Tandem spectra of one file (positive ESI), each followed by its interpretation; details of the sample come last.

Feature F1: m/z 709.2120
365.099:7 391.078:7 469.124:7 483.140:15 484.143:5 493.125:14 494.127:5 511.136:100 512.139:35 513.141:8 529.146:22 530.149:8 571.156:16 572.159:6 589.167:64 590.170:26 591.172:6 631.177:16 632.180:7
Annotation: Likely formula C36H36O15 ([M+H]+, ion C36H37O15+). tR 565 s.
Fragment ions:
  391.078 C22H15O7+
  469.124 C28H21O7+
  483.140 C29H23O7+
  511.136 C30H23O8+
  529.146 C30H25O9+
  571.156 C32H27O10+
  589.167 C32H29O11+
  631.177 C34H31O12+

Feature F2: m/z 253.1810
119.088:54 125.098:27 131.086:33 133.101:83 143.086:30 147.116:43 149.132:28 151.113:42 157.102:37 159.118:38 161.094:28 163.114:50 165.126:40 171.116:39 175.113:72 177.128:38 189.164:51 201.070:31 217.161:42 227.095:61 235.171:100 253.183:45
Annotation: Ion formula C15H25O3+; adduct and structure open. tR 243 s.
Fragment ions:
  131.086 C10H11+
  133.101 C10H13+
  147.116 C11H15+
  149.132 C11H17+
  151.113 C10H15O+
  157.102 C12H13+
  159.118 C12H15+
  165.126 C11H17O+
  171.116 C13H15+
  175.113 C12H15O+
  177.128 C12H17O+
  189.164 C14H21+
  235.171 C15H23O2+

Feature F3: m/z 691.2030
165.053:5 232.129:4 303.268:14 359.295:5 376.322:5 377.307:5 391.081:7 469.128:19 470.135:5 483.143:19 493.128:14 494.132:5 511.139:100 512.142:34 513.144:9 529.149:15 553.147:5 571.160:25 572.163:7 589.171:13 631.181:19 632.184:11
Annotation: Ion formula C36H35O14+; adduct and structure open. This ion alone may not settle the call. tR 564 s.
Fragment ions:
  165.053 C9H9O3+
  391.081 C22H15O7+
  483.143 C29H23O7+
  511.139 C30H23O8+
  529.149 C30H25O9+
  553.147 C32H25O9+
  571.160 C32H27O10+
  589.171 C32H29O11+
  631.181 C34H31O12+

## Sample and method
Organism listed for the study: Fungi
MS platform: Xevo G2-S QTof
Preparation in this study: Solid culture extracted with ethyl acetate, cleaned by C18 solid phase extraction; reverse phase C18 LC, Xevo G2-S QTof, ESI positive.
Study design: Fungal isolates from the Brazilian Amazon, obtained from different sources, were cultured on solid medium and extracted for untargeted metabolomics. Each isolate is profiled once, so the design is a survey without defined comparison groups.
This injection: material: fungal culture; method: Xevo G2-S QTof, ESI positive, reverse phase C18; extract: ethyl acetate (100%); medium: solid medium
Dataset: Fungi from Brazilian amazon - MMSRG
Keywords: Brazilian amazon
Repository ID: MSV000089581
